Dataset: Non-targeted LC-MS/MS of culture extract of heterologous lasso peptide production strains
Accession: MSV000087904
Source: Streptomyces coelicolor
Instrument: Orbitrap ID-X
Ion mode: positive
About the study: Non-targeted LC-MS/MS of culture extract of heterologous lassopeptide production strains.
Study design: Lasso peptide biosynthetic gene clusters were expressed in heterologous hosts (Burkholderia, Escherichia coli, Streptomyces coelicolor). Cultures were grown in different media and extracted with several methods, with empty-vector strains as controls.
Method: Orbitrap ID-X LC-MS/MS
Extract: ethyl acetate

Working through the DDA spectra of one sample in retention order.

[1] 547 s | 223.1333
55.054 ... 66 = C4H7+
57.070 ... 23 = C4H9+
67.054 ... 49 = C5H7+
69.070 ... 29 = C5H9+
79.054 ... 100 = C6H7+
81.070 ... 61 = C6H9+
91.054 ... 49 = C7H7+
93.070 ... 92 = C7H9+
95.049 ... 38 = C6H7O+
95.085 ... 41 = C7H11+
105.070 ... 48 = C8H9+
107.049 ... 26 = C7H7O+
107.085 ... 58 = C8H11+
109.065 ... 21 = C7H9O+
119.085 ... 37 = C9H11+
121.101 ... 29 = C9H13+
133.101 ... 24 = C10H13+
139.039 ... 83 = C7H7O3+
ID: C13H19O3+; most likely C13H18O3 as [M+H]+. No structure assigned.

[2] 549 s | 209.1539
55.054 ... 63 = C4H7+
57.070 ... 35 = C4H9+
67.054 ... 62 = C5H7+
69.070 ... 32 = C5H9+
79.054 ... 75 = C6H7+
81.070 ... 68 = C6H9+
91.054 ... 56 = C7H7+
93.070 ... 100 = C7H9+
95.086 ... 52 = C7H11+
105.070 ... 52 = C8H9+
107.086 ... 80 = C8H11+
117.960 ... 42
119.086 ... 36 = C9H11+
121.101 ... 26 = C9H13+
131.086 ... 29 = C10H11+
135.117 ... 22 = C10H15+
147.117 ... 23 = C11H15+
209.154 ... 47 = precursor
ID: Composition C13H21O2+; not identified further.

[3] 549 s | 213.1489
55.018 ... 19 = C3H3O+
55.054 ... 97 = C4H7+
57.070 ... 31 = C4H9+
67.054 ... 86 = C5H7+
69.033 ... 31 = C4H5O+
69.070 ... 62 = C5H9+
79.054 ... 47 = C6H7+
81.070 ... 100 = C6H9+
83.049 ... 18 = C5H7O+
91.054 ... 18 = C7H7+
93.070 ... 55 = C7H9+
95.085 ... 81 = C7H11+
97.065 ... 49 = C6H9O+
105.070 ... 16 = C8H9+
107.085 ... 34 = C8H11+
109.101 ... 20 = C8H13+
121.101 ... 17 = C9H13+
195.138 ... 21 = C12H19O2+
ID: Composition C12H21O3+; not identified further.

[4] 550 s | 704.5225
81.071 ... 11
83.087 ... 6
95.087 ... 14
109.103 ... 7
294.285 ... 5
563.515 ... 100 = C33H72O4P+
ID: Composition C38H75NO8P+; not identified further.

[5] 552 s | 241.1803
55.054 ... 87 = C4H7+
57.070 ... 42 = C4H9+
67.054 ... 93 = C5H7+
69.033 ... 79 = C4H5O+
69.070 ... 58 = C5H9+
79.054 ... 53 = C6H7+
81.070 ... 89 = C6H9+
83.049 ... 24 = C5H7O+
83.085 ... 19 = C6H11+
91.054 ... 16 = C7H7+
93.070 ... 66 = C7H9+
95.085 ... 100 = C7H11+
97.065 ... 15 = C6H9O+
107.086 ... 44 = C8H11+
109.101 ... 41 = C8H13+
115.039 ... 14
121.101 ... 31 = C9H13+
167.107 ... 14
ID: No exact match. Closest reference: FA 18:2;O ([M+H]+ 297.2424), shifted by -56.0626 (-C4H8). Formula C14H24O3, [M+H]+. Most simply C4H8 fewer (shorter chain), position undetermined. Treat the relationship as a lead only.

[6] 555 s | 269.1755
57.070 ... 8 = C4H9+
67.055 ... 24 = C5H7+
69.070 ... 4 = C5H9+
79.055 ... 6 = C6H7+
81.070 ... 100 = C6H9+
85.029 ... 7 = C4H5O2+
93.070 ... 4 = C7H9+
95.086 ... 7 = C7H11+
97.102 ... 7 = C7H13+
121.102 ... 4
123.118 ... 85
ID: Composition C15H25O4+; not identified further.

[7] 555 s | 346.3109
67.054 ... 7 = C5H7+
69.070 ... 5 = C5H9+
71.049 ... 16 = C4H7O+
81.070 ... 10 = C6H9+
91.054 ... 16 = C7H7+
95.085 ... 15 = C7H11+
109.101 ... 7 = C8H13+
136.112 ... 11 = C9H14N+
211.206 ... 100 = C14H27O+
346.310 ... 6 = precursor
ID: C23H40NO+; most likely C23H40NO as [M]+. No structure assigned.
Ranked candidates for C23H40NO [M]+: 0.17 CCCCCCCCCCC(=O)CCC[N+](C)(C)Cc1ccccc1 (in silico); 0.83 something else

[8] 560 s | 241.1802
55.054 ... 96 = C4H7+
57.070 ... 44 = C4H9+
67.054 ... 96 = C5H7+
69.070 ... 58 = C5H9+
79.054 ... 54 = C6H7+
81.070 ... 100 = C6H9+
83.049 ... 38 = C5H7O+
83.085 ... 23 = C6H11+
91.054 ... 15 = C7H7+
93.070 ... 63 = C7H9+
95.085 ... 91 = C7H11+
97.065 ... 23 = C6H9O+
107.085 ... 54 = C8H11+
109.101 ... 42 = C8H13+
121.101 ... 30 = C9H13+
125.060 ... 17 = C7H9O2+
167.107 ... 18 = C10H15O2+
241.181 ... 22 = precursor
ID: Level 3: related to the [M+H-H2O]+ ion of 12-Hydroxy lauric acid, O=C(O)CCCCCCCCCCCO, with +C2H2O (+42.0106 Da). Ion formula C14H25O3+. The scaffold is a hypothesis.

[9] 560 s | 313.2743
67.054 ... 43 = C5H7+
69.070 ... 39 = C5H9+
71.085 ... 71 = C5H11+
81.070 ... 64 = C6H9+
83.085 ... 37 = C6H11+
85.065 ... 4 = C5H9O+
85.101 ... 33 = C6H13+
89.060 ... 11
93.070 ... 4 = C7H9+
95.085 ... 100 = C7H11+
97.101 ... 17 = C7H13+
103.075 ... 8 = C5H11O2+
107.086 ... 5 = C8H11+
109.101 ... 47 = C8H13+
123.117 ... 16 = C9H15+
257.249 ... 8
313.275 ... 53 = precursor
ID: Composition C19H37O3+; not identified further.

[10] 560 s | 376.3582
91.054 ... 100 = C7H7+
95.085 ... 5 = C7H11+
109.101 ... 4 = C8H13+
127.124 ... 4
209.129 ... 13
218.130 ... 5
268.301 ... 11
284.296 ... 28 = C18H38NO+
292.204 ... 9
302.187 ... 11
376.359 ... 54 = precursor
ID: Composition C25H46NO+; not identified further. Class: Benzene and substituted derivatives.
Ranked candidates for C25H46NO [M]+: 0.12 benzyl-(2-hydroxyhexadecyl)-dimethylazanium, CCCCCCCCCCCCCCC(O)C[N+](C)(C)Cc1ccccc1; 0.09 C[N+](C)(CCCCCCCCCCCCCCCCO)Cc1ccccc1 (in silico); 0.79 something else

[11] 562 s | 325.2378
67.054 ... 48 = C5H7+
69.070 ... 8 = C5H9+
71.085 ... 98 = C5H11+
79.054 ... 11 = C6H7+
81.070 ... 100 = C6H9+
83.085 ... 7 = C6H11+
91.054 ... 6 = C7H7+
93.070 ... 15 = C7H9+
95.085 ... 12 = C7H11+
107.085 ... 6 = C8H11+
109.101 ... 9 = C8H13+
121.101 ... 10 = C9H13+
123.117 ... 33 = C9H15+
141.127 ... 17 = C9H17O+
167.107 ... 13 = C10H15O2+
185.117 ... 21
209.190 ... 7
307.227 ... 6 = C19H31O3+
ID: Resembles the [M+H-2H2O]+ spectrum of 8-hydroxy-8-(3-octyloxiran-2-yl)octanoic acid (CCCCCCCCC1OC1C(O)CCCCCCC(=O)O, m/z 279.2319); the precursor differs by +CH2O2. Ion formula C19H33O4+. Treat the relationship as a lead only.

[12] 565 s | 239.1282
55.054 ... 84 = C4H7+
57.033 ... 22 = C3H5O+
57.070 ... 100 = C4H9+
67.054 ... 46 = C5H7+
69.033 ... 81 = C4H5O+
69.070 ... 55 = C5H9+
79.054 ... 38 = C6H7+
81.070 ... 53 = C6H9+
83.049 ... 74 = C5H7O+
91.054 ... 20 = C7H7+
93.070 ... 47 = C7H9+
95.085 ... 36 = C7H11+
105.070 ... 22 = C8H9+
107.085 ... 27 = C8H11+
109.101 ... 22 = C8H13+
113.023 ... 59 = C5H5O3+
123.117 ... 17 = C9H15+
211.133 ... 30 = C12H19O3+
ID: Composition C13H19O4+; not identified further.

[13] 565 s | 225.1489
55.054 ... 100 = C4H7+
57.070 ... 83 = C4H9+
67.054 ... 62 = C5H7+
69.070 ... 59 = C5H9+
71.049 ... 31 = C4H7O+
79.054 ... 40 = C6H7+
81.033 ... 33 = C5H5O+
81.070 ... 82 = C6H9+
83.049 ... 40 = C5H7O+
91.054 ... 28 = C7H7+
93.070 ... 36 = C7H9+
95.085 ... 37 = C7H11+
97.065 ... 47 = C6H9O+
105.070 ... 27 = C8H9+
107.085 ... 26 = C8H11+
109.101 ... 40 = C8H13+
127.039 ... 23
169.076 ... 63
ID: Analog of Jasmonic acid (CCC=CCC1C(=O)CCC1CC(=O)O); mass difference +14.0157, +CH2. So [M+H]+ of C13H20O3. The link is tentative.

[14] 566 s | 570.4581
87.044 ... 4 = C4H7O2+
89.060 ... 100 = C4H9O2+
133.086 ... 63 = C6H13O3+
177.112 ... 13 = C8H17O4+
327.203 ... 5
371.229 ... 35
ID: C29H64NO9+; most likely C29H60O9 as [M+NH4]+. No structure assigned.
Ranked candidates for C29H60O9 [M+NH4]+: 0.26 CCCCCCCCCCCC(C)OCCOCCOCCOCCOCCOCCOCCOCCO; 0.14 CCCCCCCCCCCCCOCCOCCOCCOCCOCCOCCOCCOCCO; 0.04 CCCCCCCCCCC(CC)OCCOCCOCCOCCOCCOCCOCCOCCO (in silico); 0.03 CCCCCCC(CCCCCC)OCCOCCOCCOCCOCCOCCOCCOCCO (in silico); 0.53 something else

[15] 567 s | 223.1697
55.054 ... 73 = C4H7+
57.070 ... 34 = C4H9+
67.054 ... 52 = C5H7+
69.070 ... 44 = C5H9+
79.054 ... 73 = C6H7+
81.070 ... 72 = C6H9+
91.054 ... 47 = C7H7+
93.070 ... 100 = C7H9+
95.085 ... 59 = C7H11+
105.070 ... 64 = C8H9+
107.085 ... 80 = C8H11+
109.101 ... 29 = C8H13+
119.086 ... 49 = C9H11+
121.101 ... 33 = C9H13+
131.085 ... 31
133.101 ... 29 = C10H13+
183.105 ... 33
223.170 ... 46 = precursor
ID: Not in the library, but it fragments like b-Caryophyllene oxide (C=C1CCC2OC2(C)CCC2C1CC2(C)C) offset by +1.9793 = +O -CH2. Formula C14H22O2, [M+H]+. The link is tentative.

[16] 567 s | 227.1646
55.054 ... 74 = C4H7+
57.070 ... 27 = C4H9+
67.054 ... 92 = C5H7+
69.070 ... 63 = C5H9+
79.054 ... 37 = C6H7+
81.070 ... 85 = C6H9+
83.049 ... 19 = C5H7O+
83.085 ... 14 = C6H11+
86.096 ... 15
91.054 ... 14 = C7H7+
93.070 ... 46 = C7H9+
95.085 ... 100 = C7H11+
107.085 ... 39 = C8H11+
109.101 ... 35 = C8H13+
111.080 ... 15 = C7H11O+
121.101 ... 13 = C9H13+
171.102 ... 15 = C9H15O3+
209.154 ... 21 = C13H21O2+
ID: Level 4: C13H23O3+.

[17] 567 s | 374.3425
81.070 ... 5 = C6H9+
91.054 ... 100 = C7H7+
95.085 ... 9 = C7H11+
239.238 ... 7
282.281 ... 38
374.344 ... 46 = precursor
ID: C25H44NO+; most likely C25H44NO as [M]+. No structure assigned.
Ranked candidates for C25H44NO [M]+: 0.26 benzyl-hexadecanoyl-dimethylazanium, CCCCCCCCCCCCCCCC(=O)[N+](C)(C)Cc1ccccc1; 0.06 CCCCCCCCCCC(=O)CCCCC[N+](C)(C)Cc1ccccc1 (in silico); 0.68 something else

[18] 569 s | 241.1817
55.054 ... 84 = C4H7+
57.070 ... 39 = C4H9+
67.054 ... 99 = C5H7+
69.070 ... 58 = C5H9+
79.054 ... 45 = C6H7+
81.070 ... 100 = C6H9+
83.049 ... 26 = C5H7O+
83.085 ... 20 = C6H11+
91.054 ... 16 = C7H7+
93.070 ... 55 = C7H9+
95.085 ... 99 = C7H11+
105.070 ... 17 = C8H9+
107.085 ... 47 = C8H11+
109.101 ... 44 = C8H13+
121.101 ... 25 = C9H13+
167.107 ... 19 = C10H15O2+
171.102 ... 17 = C9H15O3+
223.170 ... 20
ID: C14H25O3+; most likely C14H24O3 as [M+H]+. No structure assigned.

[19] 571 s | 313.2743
67.054 ... 49 = C5H7+
69.070 ... 45 = C5H9+
71.085 ... 75 = C5H11+
81.069 ... 73 = C6H9+
83.085 ... 44 = C6H11+
85.064 ... 4 = C5H9O+
85.101 ... 34 = C6H13+
89.059 ... 6
93.070 ... 5 = C7H9+
95.085 ... 100 = C7H11+
97.101 ... 22 = C7H13+
103.075 ... 6 = C5H11O2+
109.101 ... 51 = C8H13+
123.116 ... 19 = C9H15+
137.132 ... 6 = C10H17+
257.248 ... 5 = C16H33O2+
313.274 ... 97 = precursor
ID: Composition C19H37O3+; not identified further.

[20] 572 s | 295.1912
57.070 ... 100 = C4H9+
67.054 ... 10 = C5H7+
69.070 ... 7 = C5H9+
71.085 ... 14 = C5H11+
79.054 ... 11 = C6H7+
81.070 ... 32 = C6H9+
83.049 ... 20 = C5H7O+
85.065 ... 14 = C5H9O+
91.054 ... 9 = C7H7+
93.070 ... 11 = C7H9+
95.085 ... 22 = C7H11+
105.070 ... 8 = C8H9+
119.085 ... 6 = C9H11+
133.101 ... 8 = C10H13+
153.055 ... 21 = C8H9O3+
161.133 ... 7 = C12H17+
179.071 ... 8 = C10H11O3+
179.143 ... 8 = C12H19O+
ID: C17H27O4+; most likely C17H26O4 as [M+H]+. No structure assigned.

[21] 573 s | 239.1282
55.054 ... 66 = C4H7+
57.033 ... 22 = C3H5O+
57.070 ... 100 = C4H9+
67.054 ... 34 = C5H7+
69.033 ... 82 = C4H5O+
69.070 ... 50 = C5H9+
79.054 ... 28 = C6H7+
81.070 ... 38 = C6H9+
83.049 ... 60 = C5H7O+
91.054 ... 22 = C7H7+
93.070 ... 39 = C7H9+
95.085 ... 28 = C7H11+
105.070 ... 18 = C8H9+
107.085 ... 22 = C8H11+
113.023 ... 67 = C5H5O3+
147.117 ... 20 = C11H15+
167.143 ... 17 = C11H19O+
211.133 ... 39 = C12H19O3+
ID: Composition C13H19O4+; not identified further.

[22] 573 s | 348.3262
100.022 ... 7
107.049 ... 100 = C7H7O+
136.062 ... 6
219.872 ... 5
240.269 ... 36 = C16H34N+
242.284 ... 8 = C16H36N+
256.913 ... 4
300.367 ... 5
348.327 ... 53 = precursor
ID: Composition C23H42NO+; not identified further.
Ranked candidates for C23H42NO [M]+: 0.08 CCCCCCCCCCCCCC[N+](C)(C)Cc1cccc(O)c1 (in silico); 0.04 CCCCCCCCCCCCCC[N+](C)(C)C(O)c1ccccc1 (in silico); 0.88 something else

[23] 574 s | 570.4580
89.059 ... 100 = C4H9O2+
133.085 ... 55 = C6H13O3+
177.112 ... 11 = C8H17O4+
183.174 ... 6 = C12H23O+
283.176 ... 5 = C12H27O7+
327.201 ... 6 = C14H31O8+
371.228 ... 44 = C16H35O9+
ID: C29H64NO9+; most likely C29H60O9 as [M+NH4]+. No structure assigned.
Ranked candidates for C29H60O9 [M+NH4]+: 0.26 CCCCCCCCCCCC(C)OCCOCCOCCOCCOCCOCCOCCOCCO; 0.14 CCCCCCCCCCCCCOCCOCCOCCOCCOCCOCCOCCOCCO; 0.04 CCCCCCCCCCC(CC)OCCOCCOCCOCCOCCOCCOCCOCCO (in silico); 0.03 CCCCCCC(CCCCCC)OCCOCCOCCOCCOCCOCCOCCOCCO (in silico); 0.53 something else

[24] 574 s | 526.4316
87.044 ... 5 = C4H7O2+
89.059 ... 100
133.085 ... 63
177.112 ... 13
183.174 ... 6 = C12H23O+
283.174 ... 5 = C12H27O7+
327.201 ... 56 = C14H31O8+
ID: C27H60NO8+; most likely C27H56O8 as [M+NH4]+. No structure assigned.
Ranked candidates for C27H56O8 [M+NH4]+: 0.19 CCCCCCCCCCCCCOCCOCCOCCOCCOCCOCCOCCO; 0.10 CCCCCCCCCCCC(C)OCCOCCOCCOCCOCCOCCOCCO (in silico); 0.71 something else

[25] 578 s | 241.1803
55.054 ... 80 = C4H7+
57.070 ... 41 = C4H9+
67.054 ... 93 = C5H7+
69.070 ... 56 = C5H9+
79.054 ... 41 = C6H7+
81.070 ... 100 = C6H9+
83.049 ... 19 = C5H7O+
83.085 ... 22 = C6H11+
91.054 ... 17 = C7H7+
93.070 ... 54 = C7H9+
95.085 ... 97 = C7H11+
105.070 ... 17 = C8H9+
107.085 ... 46 = C8H11+
109.101 ... 50 = C8H13+
121.101 ... 25 = C9H13+
167.107 ... 23 = C10H15O2+
171.102 ... 20 = C9H15O3+
223.170 ... 23
ID: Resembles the [M+H-H2O]+ spectrum of 12-Hydroxy lauric acid (O=C(O)CCCCCCCCCCCO, m/z 199.1693); the precursor differs by +C2H2O. That gives C14H25O3+. Treat the relationship as a lead only.

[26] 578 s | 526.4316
89.059 ... 100
133.085 ... 58
177.112 ... 10
276.142 ... 6
283.175 ... 4 = C12H27O7+
327.201 ... 47 = C14H31O8+
ID: C27H60NO8+; most likely C27H56O8 as [M+NH4]+. No structure assigned.
Ranked candidates for C27H56O8 [M+NH4]+: 0.19 CCCCCCCCCCCCCOCCOCCOCCOCCOCCOCCOCCO; 0.10 CCCCCCCCCCCC(C)OCCOCCOCCOCCOCCOCCOCCO (in silico); 0.71 something else

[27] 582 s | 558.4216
87.044 ... 7 = C4H7O2+
89.059 ... 100 = C4H9O2+
133.086 ... 59 = C6H13O3+
177.112 ... 11 = C8H17O4+
209.117 ... 11 = C12H17O3+
237.112 ... 14 = C13H17O4+
415.255 ... 23
ID: C27H60NO10+; most likely C27H56O10 as [M+NH4]+. No structure assigned.
Ranked candidates for C27H56O10 [M+NH4]+: 0.15 CCCCCCCCCOCCOCCOCCOCCOCCOCCOCCOCCOCCO; 0.06 CCCCCCCC(C)OCCOCCOCCOCCOCCOCCOCCOCCOCCO (in silico); 0.79 something else

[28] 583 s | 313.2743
67.054 ... 48 = C5H7+
69.070 ... 51 = C5H9+
71.085 ... 85 = C5H11+
81.070 ... 77 = C6H9+
83.049 ... 11 = C5H7O+
83.086 ... 48 = C6H11+
85.101 ... 42 = C6H13+
89.060 ... 7
95.085 ... 100 = C7H11+
97.101 ... 24 = C7H13+
100.957 ... 6
103.075 ... 8 = C5H11O2+
109.101 ... 40 = C8H13+
111.117 ... 7 = C8H15+
123.117 ... 17 = C9H15+
176.984 ... 5
188.874 ... 6
313.275 ... 78 = precursor
ID: Composition C19H37O3+; not identified further.

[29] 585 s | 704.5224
81.071 ... 11
83.087 ... 6
95.087 ... 13
109.103 ... 7
121.103 ... 4
135.119 ... 4
294.285 ... 4
563.514 ... 100 = C33H72O4P+
ID: Composition C38H75NO8P+; not identified further. Class: Glycerophospholipids.
